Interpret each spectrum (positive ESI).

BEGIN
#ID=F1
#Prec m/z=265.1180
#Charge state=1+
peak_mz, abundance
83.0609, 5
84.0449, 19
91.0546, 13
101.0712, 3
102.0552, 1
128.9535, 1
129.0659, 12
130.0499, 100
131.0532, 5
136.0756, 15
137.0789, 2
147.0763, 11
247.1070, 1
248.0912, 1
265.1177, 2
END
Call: [M+H]+, C13H16N2O4, NC(=O)CCC(NC(=O)Cc1ccccc1)C(=O)O, Phenylacetylglutamine [level 2]. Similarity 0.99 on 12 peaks. tR 1.9 min.
Annotated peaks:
- 83.0609 C4H7N2+ (loss of C9H10O4)
- 84.0449 C4H6NO+ (loss of C9H11NO3)
- 91.0546 C7H7+ benzyl/tropylium
- 101.0712 C4H9N2O+ (loss of C9H8O3)
- 102.0552 C4H8NO2+ (loss of C9H9NO2)
- 129.0659 C5H9N2O2+ (loss of C8H8O2)
- 130.0499 C5H8NO3+ (loss of C8H9NO)
- 136.0756 C8H10NO+ (loss of C5H7NO3)
- 147.0763 C5H11N2O3+ (loss of C8H6O)
- 247.1070 C13H15N2O3+ (loss of H2O)
- 248.0912 C13H14NO4+ (loss of NH3)
- 265.1177 precursor

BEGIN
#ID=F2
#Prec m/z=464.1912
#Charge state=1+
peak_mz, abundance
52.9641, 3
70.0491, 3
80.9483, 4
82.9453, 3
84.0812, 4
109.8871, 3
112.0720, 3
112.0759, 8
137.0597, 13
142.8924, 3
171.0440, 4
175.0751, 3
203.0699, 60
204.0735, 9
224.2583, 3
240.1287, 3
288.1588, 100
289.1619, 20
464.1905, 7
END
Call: C23H30NO9+; most likely C23H29NO9 as [M+H]+. No structure assigned. tR 3.3 min.
Possible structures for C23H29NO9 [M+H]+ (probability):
- COc1cc(C=CC=CC(=O)N2CCCCC2)ccc1OC1OC(C(=O)O)C(O)C(O)C1O (in silico) (21%)
- COc1ccc(C=CC=CC(=O)N2CCCCC2)cc1OC1OC(C(=O)O)C(O)C(O)C1O (in silico) (3%)
- other (76%)
Annotated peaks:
- 112.0759 C6H10NO+
- 137.0597 C8H9O2+
- 203.0699 C12H11O3+
- 288.1588 C17H22NO3+ (loss of C6H8O6)
- 464.1905 precursor

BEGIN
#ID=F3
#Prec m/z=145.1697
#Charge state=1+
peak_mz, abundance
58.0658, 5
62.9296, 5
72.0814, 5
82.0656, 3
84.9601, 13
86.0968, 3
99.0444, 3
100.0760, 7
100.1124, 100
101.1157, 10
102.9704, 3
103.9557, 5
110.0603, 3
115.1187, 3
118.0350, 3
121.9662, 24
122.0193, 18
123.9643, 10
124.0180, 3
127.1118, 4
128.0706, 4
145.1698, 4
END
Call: C8H21N2+; most likely C8H20N2 as [M+H]+. No structure assigned. tR 2.4 min.
Possible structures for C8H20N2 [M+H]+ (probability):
- N,N'-diethylbutane-1,4-diamine, CCNCCCCNCC (27%)
- other (73%)
Annotated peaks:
- 58.0658 C3H8N+ (loss of C5H13N)
- 72.0814 C4H10N+ (loss of C4H11N)
- 100.1124 C6H14N+ (loss of C2H7N)
- 145.1698 precursor

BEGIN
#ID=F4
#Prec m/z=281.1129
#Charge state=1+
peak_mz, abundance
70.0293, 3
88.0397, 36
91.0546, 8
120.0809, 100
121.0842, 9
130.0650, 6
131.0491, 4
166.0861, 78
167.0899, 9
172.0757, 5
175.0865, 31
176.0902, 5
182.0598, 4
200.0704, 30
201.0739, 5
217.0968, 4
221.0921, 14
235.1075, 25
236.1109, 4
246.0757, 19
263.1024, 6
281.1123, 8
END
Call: Asp-Phe, C13H16N2O5, [M+H]+, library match (level 2). SMILES NC(CC(=O)O)C(=O)NC(Cc1ccccc1)C(=O)O. tR 1.1 min.
Annotated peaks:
- 70.0293 C3H4NO+
- 88.0397 C3H6NO2+ (loss of C10H11NO3)
- 91.0546 C7H7+ benzyl/tropylium
- 120.0809 C8H10N+ phenylalanine immonium
- 130.0650 C9H8N+ (loss of C4H9NO5)
- 131.0491 C9H7O+ (loss of C4H10N2O4)
- 166.0861 C9H12NO2+ (loss of C4H5NO3)
- 172.0757 C11H10NO+ (loss of C2H7NO4)
- 175.0865 C10H11N2O+ (loss of C3H6O4)
- 182.0598 C12H8NO+ (loss of CH9NO4)
- 200.0704 C12H10NO2+ (loss of CH7NO3)
- 217.0968 C12H13N2O2+ (loss of CH2O2 + H2O)
- 221.0921 C11H13N2O3+ (loss of C2H4O2)
- 235.1075 C12H15N2O3+ (loss of CH2O2)
- 246.0757 C13H12NO4+ (loss of H2O + NH3)
- 263.1024 C13H15N2O4+ (loss of H2O)
- 281.1123 precursor

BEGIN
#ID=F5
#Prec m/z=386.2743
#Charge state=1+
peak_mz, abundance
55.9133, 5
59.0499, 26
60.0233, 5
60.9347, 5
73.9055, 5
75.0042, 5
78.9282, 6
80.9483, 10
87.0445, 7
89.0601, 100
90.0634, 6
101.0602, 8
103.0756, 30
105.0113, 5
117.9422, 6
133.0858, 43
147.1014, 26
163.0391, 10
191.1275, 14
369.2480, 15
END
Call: C17H40NO8+; most likely C17H36O8 as [M+NH4]+. No structure assigned. tR 2.8 min.
Annotated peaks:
- 59.0499 C3H7O+
- 87.0445 C4H7O2+
- 89.0601 C4H9O2+
- 101.0602 C5H9O2+
- 103.0756 C5H11O2+
- 133.0858 C6H13O3+
- 147.1014 C7H15O3+
- 191.1275 C9H19O4+ (loss of C8H21NO4)
- 369.2480 C17H37O8+ (loss of NH3)

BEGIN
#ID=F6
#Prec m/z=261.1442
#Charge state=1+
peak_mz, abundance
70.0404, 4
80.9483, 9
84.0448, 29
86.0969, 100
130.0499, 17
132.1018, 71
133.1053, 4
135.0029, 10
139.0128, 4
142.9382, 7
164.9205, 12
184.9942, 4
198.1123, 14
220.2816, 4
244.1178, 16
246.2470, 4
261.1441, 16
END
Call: [M+H]+, C11H20N2O5, CC(C)CC(NC(=O)CCC(N)C(=O)O)C(=O)O, gamma-Glutamylleucine [level 2] Stereochemistry is not determined. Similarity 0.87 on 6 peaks. tR 1.1 min.
Annotated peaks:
- 84.0448 C4H6NO+ (loss of C7H15NO4)
- 86.0969 C5H12N+ (loss of C6H9NO5)
- 130.0499 C5H8NO3+ (loss of C6H13NO2)
- 132.1018 C6H14NO2+ (loss of C5H7NO3)
- 198.1123 C10H16NO3+ (loss of CH5NO2)
- 244.1178 C11H18NO5+ (loss of NH3)
- 261.1441 precursor

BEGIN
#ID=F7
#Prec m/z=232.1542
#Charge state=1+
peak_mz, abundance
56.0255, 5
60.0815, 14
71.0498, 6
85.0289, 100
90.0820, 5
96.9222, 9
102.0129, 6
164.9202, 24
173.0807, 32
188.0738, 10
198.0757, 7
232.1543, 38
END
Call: Fragments are those of a acylcarnitine. Mass fits CAR 4:0, C11H21NO4, as [M+H]+. tR 0.6 min.
Annotated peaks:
- 60.0815 C3H10N+ (loss of C8H12O4)
- 71.0498 C4H7O+ (loss of C7H15NO3)
- 85.0289 C4H5O2+ (loss of C7H17NO2)
- 173.0807 C8H13O4+ (loss of C3H9N)
- 232.1543 precursor

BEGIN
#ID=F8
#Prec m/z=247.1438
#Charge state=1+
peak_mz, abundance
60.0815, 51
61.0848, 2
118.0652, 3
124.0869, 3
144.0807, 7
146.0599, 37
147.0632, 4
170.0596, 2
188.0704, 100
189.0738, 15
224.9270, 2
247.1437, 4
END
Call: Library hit: Hypaphorine; C14H18N2O2; [M+H]+; C[N+](C)(C)C(Cc1c[nH]c2ccccc12)C(=O)[O-]. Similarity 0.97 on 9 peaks. tR 1.6 min.
Annotated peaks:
- 60.0815 C3H10N+ protonated trimethylamine
- 118.0652 C8H8N+ (loss of C6H11NO2)
- 144.0807 C10H10N+ (loss of C4H9NO2)
- 146.0599 C9H8NO+ (loss of C5H11NO)
- 170.0596 C11H8NO+ (loss of C3H11NO)
- 188.0704 C11H10NO2+ (loss of C3H9N)
- 247.1437 precursor

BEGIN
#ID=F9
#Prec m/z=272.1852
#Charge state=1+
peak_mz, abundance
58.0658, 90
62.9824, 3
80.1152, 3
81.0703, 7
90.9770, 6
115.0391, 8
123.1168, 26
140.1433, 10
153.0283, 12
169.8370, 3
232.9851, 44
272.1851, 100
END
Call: C14H26NO4+; most likely C14H25NO4 as [M+H]+. No structure assigned. tR 2.2 min.
Possible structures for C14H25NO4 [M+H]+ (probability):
- CC1(C)CC(OC(=O)CCCC(=O)O)CC(C)(C)N1 (40%)
- COC(=O)CCC(=O)OC1CC(C)(C)NC(C)(C)C1 (32%)
- CC(CC(=O)OC1CC(C)(C)NC(C)(C)C1)C(=O)O (8%)
- other (20%)
Annotated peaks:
- 58.0658 C3H8N+
- 81.0703 C6H9+ (loss of C8H17NO4)
- 115.0391 C5H7O3+ (loss of C9H19NO)
- 123.1168 C9H15+ (loss of C5H11NO4)
- 140.1433 C9H18N+ (loss of C5H8O4)
- 272.1851 precursor

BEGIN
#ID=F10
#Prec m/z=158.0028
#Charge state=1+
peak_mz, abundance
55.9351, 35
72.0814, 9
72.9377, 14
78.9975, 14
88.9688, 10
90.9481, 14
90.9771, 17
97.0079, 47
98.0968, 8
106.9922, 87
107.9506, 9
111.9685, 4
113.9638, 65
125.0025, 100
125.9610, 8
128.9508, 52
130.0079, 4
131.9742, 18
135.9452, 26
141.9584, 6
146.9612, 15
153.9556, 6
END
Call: Not annotated. tR 2.4 min.

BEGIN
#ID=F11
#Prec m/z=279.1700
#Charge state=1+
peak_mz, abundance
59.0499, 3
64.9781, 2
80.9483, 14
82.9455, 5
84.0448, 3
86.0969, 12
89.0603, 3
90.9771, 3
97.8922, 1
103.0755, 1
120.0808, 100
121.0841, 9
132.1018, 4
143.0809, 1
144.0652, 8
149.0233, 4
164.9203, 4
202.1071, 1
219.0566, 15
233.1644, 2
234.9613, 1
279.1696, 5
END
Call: C15H23N2O3+; most likely C15H22N2O3 as [M+H]+. No structure assigned. tR 2.6 min.
Annotated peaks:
- 86.0969 C5H12N+ (loss of C10H11NO3)
- 120.0808 C8H10N+ (loss of C7H13NO3)
- 144.0652 C6H10NO3+ (loss of C9H13N)
- 149.0233 C8H5O3+ (loss of C7H18N2)
- 279.1696 precursor

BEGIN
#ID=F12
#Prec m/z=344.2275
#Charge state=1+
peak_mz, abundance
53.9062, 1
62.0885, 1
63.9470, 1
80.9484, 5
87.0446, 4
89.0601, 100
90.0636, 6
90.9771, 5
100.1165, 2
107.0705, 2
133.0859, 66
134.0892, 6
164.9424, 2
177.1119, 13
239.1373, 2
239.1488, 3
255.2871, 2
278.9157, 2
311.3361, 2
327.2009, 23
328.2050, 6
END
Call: C14H30O8, seen as [M+NH4]+; assigned to heptaethylene glycol, OCCOCCOCCOCCOCCOCCOCCO. tR 2.2 min.
Possible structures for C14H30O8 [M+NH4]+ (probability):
- heptaethylene glycol, OCCOCCOCCOCCOCCOCCOCCO (95%)
- other (5%)
Annotated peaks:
- 87.0446 C4H7O2+
- 89.0601 C4H9O2+
- 133.0859 C6H13O3+
- 177.1119 C8H17O4+ (loss of C6H17NO4)
- 327.2009 C14H31O8+ (loss of NH3)

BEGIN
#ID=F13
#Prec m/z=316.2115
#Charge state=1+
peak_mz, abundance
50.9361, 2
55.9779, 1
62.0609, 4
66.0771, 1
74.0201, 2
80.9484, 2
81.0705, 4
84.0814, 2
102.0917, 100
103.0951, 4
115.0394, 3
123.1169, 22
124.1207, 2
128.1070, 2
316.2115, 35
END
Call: C16H30NO5+; most likely C16H29NO5 as [M+H]+. No structure assigned. tR 2.1 min.
Possible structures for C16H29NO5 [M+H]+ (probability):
- COC(=O)CCC(=O)OCCN1C(C)(C)CC(O)CC1(C)C (11%)
- CC1(C)CC(OC(=O)CCCC(=O)O)CC(C)(C)N1CCO (in silico) (3%)
- COC(=O)CCC(=O)OC1CC(C)(C)N(CCO)C(C)(C)C1 (in silico) (3%)
- other (83%)
Annotated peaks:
- 62.0609 C2H8NO+
- 81.0705 C6H9+
- 102.0917 C5H12NO+
- 123.1169 C9H15+ (loss of C7H15NO5)
- 316.2115 precursor

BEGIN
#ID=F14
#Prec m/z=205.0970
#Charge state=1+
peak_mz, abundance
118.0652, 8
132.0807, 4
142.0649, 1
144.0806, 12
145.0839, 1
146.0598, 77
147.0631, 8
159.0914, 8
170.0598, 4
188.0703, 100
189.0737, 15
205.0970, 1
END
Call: [M+H]+ of Tryptophan (C11H12N2O2); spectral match. c1(CC(N)C(=O)O)c[nH]c2ccccc12 Could also be O=C(O)CNCc1c[nH]c2ccccc12. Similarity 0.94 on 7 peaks. tR 1.0 min.
Annotated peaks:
- 118.0652 C8H8N+ (loss of C3H5NO2)
- 132.0807 C9H10N+ (loss of C2H3NO2)
- 142.0649 C10H8N+ (loss of CH5NO2)
- 144.0806 C10H10N+ (loss of CH3NO2)
- 146.0598 C9H8NO+ (loss of C2H5NO)
- 159.0914 C10H11N2+ (loss of CH2O2)
- 170.0598 C11H8NO+ (loss of H2O + NH3)
- 188.0703 C11H10NO2+ (loss of NH3)
- 205.0970 precursor

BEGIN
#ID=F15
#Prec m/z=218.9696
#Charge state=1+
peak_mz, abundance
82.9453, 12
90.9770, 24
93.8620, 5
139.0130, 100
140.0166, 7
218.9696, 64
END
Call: Unassigned. tR 0.9 min.

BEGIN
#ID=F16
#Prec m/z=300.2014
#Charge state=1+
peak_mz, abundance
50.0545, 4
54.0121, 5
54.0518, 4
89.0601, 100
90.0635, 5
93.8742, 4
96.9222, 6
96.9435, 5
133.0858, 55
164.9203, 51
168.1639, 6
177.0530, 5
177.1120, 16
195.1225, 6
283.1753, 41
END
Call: C12H26O7, seen as [M+NH4]+; assigned to Hexaethylene glycol, OCCOCCOCCOCCOCCOCCO. tR 1.9 min.
Possible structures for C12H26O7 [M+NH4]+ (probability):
- Hexaethylene glycol, OCCOCCOCCOCCOCCOCCO (96%)
- other (4%)
Annotated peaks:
- 89.0601 C4H9O2+
- 133.0858 C6H13O3+ (loss of C6H17NO4)
- 195.1225 C8H19O5+ (loss of C4H11NO2)
- 283.1753 C12H27O7+ (loss of NH3)

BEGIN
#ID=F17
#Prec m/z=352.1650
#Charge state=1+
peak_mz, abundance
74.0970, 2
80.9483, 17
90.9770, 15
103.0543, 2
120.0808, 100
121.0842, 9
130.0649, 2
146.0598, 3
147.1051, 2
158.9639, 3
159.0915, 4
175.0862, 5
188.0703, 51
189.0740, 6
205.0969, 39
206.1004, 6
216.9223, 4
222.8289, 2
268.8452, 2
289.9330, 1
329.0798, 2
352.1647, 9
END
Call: [M+H]+ of H-phe-trp-oh (C20H21N3O3); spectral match. NC(Cc1ccccc1)C(=O)NC(Cc1c[nH]c2ccccc12)C(=O)O. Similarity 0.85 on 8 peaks. tR 2.9 min.
Annotated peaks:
- 103.0543 C8H7+
- 120.0808 C8H10N+ phenylalanine immonium
- 130.0649 C9H8N+ indolylmethyl (quinolinium)
- 146.0598 C9H8NO+
- 159.0915 C10H11N2+ tryptophan immonium
- 175.0862 C10H11N2O+ (loss of C10H11NO2)
- 188.0703 C11H10NO2+ (loss of C9H12N2O)
- 205.0969 C11H13N2O2+ (loss of C9H9NO)
- 352.1647 precursor

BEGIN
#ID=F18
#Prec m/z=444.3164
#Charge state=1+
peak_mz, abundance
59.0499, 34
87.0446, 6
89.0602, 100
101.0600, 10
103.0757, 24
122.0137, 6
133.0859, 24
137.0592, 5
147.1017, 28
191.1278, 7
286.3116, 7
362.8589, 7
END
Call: C20H46NO9+; most likely C20H42O9 as [M+NH4]+. No structure assigned. Class: Organooxygen compounds. tR 3.1 min.
Annotated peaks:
- 59.0499 C3H7O+
- 87.0446 C4H7O2+
- 89.0602 C4H9O2+
- 101.0600 C5H9O2+
- 103.0757 C5H11O2+
- 133.0859 C6H13O3+
- 137.0592 C8H9O2+
- 147.1017 C7H15O3+
- 191.1278 C9H19O4+
- 286.3116 C18H40NO+ (loss of C2H6O8)

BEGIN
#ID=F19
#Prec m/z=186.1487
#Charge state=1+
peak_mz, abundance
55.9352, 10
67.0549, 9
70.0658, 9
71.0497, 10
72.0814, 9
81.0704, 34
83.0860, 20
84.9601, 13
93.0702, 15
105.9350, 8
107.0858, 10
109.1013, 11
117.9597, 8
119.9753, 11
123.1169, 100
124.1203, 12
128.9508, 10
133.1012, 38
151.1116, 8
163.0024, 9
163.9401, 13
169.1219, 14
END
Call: C10H20NO2+; most likely C10H16O2 as [M+NH4]+. No structure assigned. tR 2.8 min.
Possible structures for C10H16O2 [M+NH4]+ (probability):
- 3,6-dimethyl-octahydro-1-benzofuran-2-one, CC1CCC2C(C1)OC(=O)C2C (11%)
- CC1COC(=O)C2C(C)CCC12 (7%)
- Iridodial, CC(C=O)C1CCC(C)C1C=O (6%)
- other (76%)
Annotated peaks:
- 67.0549 C5H7+ (loss of C5H13NO2)
- 71.0497 C4H7O+ (loss of C6H13NO)
- 81.0704 C6H9+ (loss of C4H11NO2)
- 83.0860 C6H11+ (loss of C4H9NO2)
- 93.0702 C7H9+ (loss of C3H11NO2)
- 107.0858 C8H11+ (loss of C2H9NO2)
- 109.1013 C8H13+ (loss of C2H7NO2)
- 123.1169 C9H15+ (loss of CH5NO2)
- 133.1012 C10H13+ (loss of 2 H2O + NH3)
- 151.1116 C10H15O+ (loss of H2O + NH3)
- 169.1219 C10H17O2+ (loss of NH3)

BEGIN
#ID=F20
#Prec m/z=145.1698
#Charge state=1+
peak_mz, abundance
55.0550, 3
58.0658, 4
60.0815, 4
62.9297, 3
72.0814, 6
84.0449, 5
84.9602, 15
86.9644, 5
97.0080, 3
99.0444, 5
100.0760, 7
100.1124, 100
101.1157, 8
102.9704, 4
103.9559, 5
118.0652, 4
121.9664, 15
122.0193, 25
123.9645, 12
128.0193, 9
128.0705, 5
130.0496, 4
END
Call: C8H21N2+; most likely C8H20N2 as [M+H]+. No structure assigned. Class: Organonitrogen compounds. tR 2.0 min.
Annotated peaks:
- 60.0815 C3H10N+ (loss of C5H11N)
- 72.0814 C4H10N+ (loss of C4H11N)
- 100.1124 C6H14N+ (loss of C2H7N)

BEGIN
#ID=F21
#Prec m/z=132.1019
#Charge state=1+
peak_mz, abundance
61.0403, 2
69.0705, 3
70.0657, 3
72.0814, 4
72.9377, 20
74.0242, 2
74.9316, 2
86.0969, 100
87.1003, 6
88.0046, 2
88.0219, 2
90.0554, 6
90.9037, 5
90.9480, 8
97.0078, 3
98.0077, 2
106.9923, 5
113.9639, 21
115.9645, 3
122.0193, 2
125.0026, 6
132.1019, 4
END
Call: C6H14NO2+; most likely C6H13NO2 as [M+H]+. No structure assigned. tR 0.6 min.
Possible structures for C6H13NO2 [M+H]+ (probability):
- Leucine, CC(C)CC(N)C(=O)O (29%)
- Isoleucine, CCC(C)C(N)C(=O)O (12%)
- Norleucine, CCCCC(N)C(=O)O (5%)
- other (54%)
Annotated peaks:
- 86.0969 C5H12N+ (loss of CH2O2)
- 90.0554 C3H8NO2+ (loss of C3H6)
- 132.1019 precursor

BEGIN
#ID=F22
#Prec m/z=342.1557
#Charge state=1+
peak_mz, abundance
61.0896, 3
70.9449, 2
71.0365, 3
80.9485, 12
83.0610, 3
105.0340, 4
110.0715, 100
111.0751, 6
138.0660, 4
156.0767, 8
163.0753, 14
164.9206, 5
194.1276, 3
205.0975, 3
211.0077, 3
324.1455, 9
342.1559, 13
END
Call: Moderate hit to His Trp from METLIN, NC(Cc1c[nH]cn1)C(=O)NC(Cc1c[nH]c2ccccc12)C(=O)O; C17H19N5O3 as [M+H]+. The formula is firmer than the structure. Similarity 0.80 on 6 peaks. tR 0.6 min.
Annotated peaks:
- 83.0610 C4H7N2+
- 110.0715 C5H8N3+
- 138.0660 C6H8N3O+
- 156.0767 C6H10N3O2+ (loss of C11H10N2O)
- 205.0975 C11H13N2O2+ (loss of C6H7N3O)
- 324.1455 C17H18N5O2+ (loss of H2O)
- 342.1559 precursor

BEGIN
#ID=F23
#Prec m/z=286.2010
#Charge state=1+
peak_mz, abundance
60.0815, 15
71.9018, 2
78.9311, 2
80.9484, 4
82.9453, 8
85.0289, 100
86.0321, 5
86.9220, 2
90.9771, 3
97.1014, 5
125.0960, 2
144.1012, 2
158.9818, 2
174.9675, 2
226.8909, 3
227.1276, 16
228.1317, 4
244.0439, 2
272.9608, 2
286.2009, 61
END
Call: [M+H]+ of CAR 8:1, C15H27NO4 (rule-based lipid annotation). tR 3.1 min.
Annotated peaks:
- 60.0815 C3H10N+
- 85.0289 C4H5O2+
- 97.1014 C7H13+ (loss of C8H15NO4)
- 227.1276 C12H19O4+ (loss of C3H9N)
- 286.2009 precursor

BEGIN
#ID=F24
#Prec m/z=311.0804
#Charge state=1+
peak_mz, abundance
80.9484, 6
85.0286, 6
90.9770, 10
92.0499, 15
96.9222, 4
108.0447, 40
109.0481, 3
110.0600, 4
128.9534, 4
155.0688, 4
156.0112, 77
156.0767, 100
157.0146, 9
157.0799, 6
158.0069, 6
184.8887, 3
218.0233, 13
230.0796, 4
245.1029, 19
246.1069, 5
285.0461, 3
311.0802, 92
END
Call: Level 2: Sulfadimethoxine | C12H14N4O4S | [M+H]+ | COc1cc(NS(=O)(=O)c2ccc(N)cc2)nc(OC)n1 The spectrum does not separate it from Sulfadoxine (COc1ncnc(NS(=O)(=O)c2ccc(N)cc2)c1OC). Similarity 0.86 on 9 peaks. tR 3.3 min.
Annotated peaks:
- 92.0499 C6H6N+
- 108.0447 C6H6NO+
- 110.0600 C6H8NO+
- 156.0112 C6H6NO2S+ (loss of C6H9N3O2)
- 156.0767 C6H10N3O2+ (loss of C6H5NO2S)
- 218.0233 C6H8N3O4S+ (loss of C6H7N)
- 245.1029 C12H13N4O2+ (loss of H2O2S)
- 311.0802 precursor

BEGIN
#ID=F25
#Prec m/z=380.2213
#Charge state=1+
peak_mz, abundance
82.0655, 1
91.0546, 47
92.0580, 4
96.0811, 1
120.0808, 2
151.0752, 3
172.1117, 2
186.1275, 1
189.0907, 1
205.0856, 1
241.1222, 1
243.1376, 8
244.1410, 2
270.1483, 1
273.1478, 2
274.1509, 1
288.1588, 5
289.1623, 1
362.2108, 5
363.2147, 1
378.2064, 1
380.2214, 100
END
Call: donepezil, C24H29NO3, [M+H]+, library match (level 2). SMILES COc1cc2c(cc1OC)C(=O)C(CC1CCN(Cc3ccccc3)CC1)C2. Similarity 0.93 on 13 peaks. tR 3.3 min.
Annotated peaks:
- 91.0546 C7H7+ benzyl/tropylium
- 96.0811 C6H10N+
- 120.0808 C8H10N+
- 151.0752 C9H11O2+
- 172.1117 C12H14N+
- 189.0907 C12H13O2+ (loss of C12H17NO)
- 241.1222 C16H17O2+ (loss of C8H13NO)
- 243.1376 C16H19O2+ (loss of C8H11NO)
- 270.1483 C17H20NO2+ (loss of C7H10O)
- 273.1478 C17H21O3+ (loss of C7H9N)
- 288.1588 C17H22NO3+ (loss of C7H8)
- 362.2108 C24H28NO2+ (loss of H2O)
- 380.2214 precursor

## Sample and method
Source: Homo sapiens
MS platform: Q Exactive
Sample metadata: material: blood plasma
Study: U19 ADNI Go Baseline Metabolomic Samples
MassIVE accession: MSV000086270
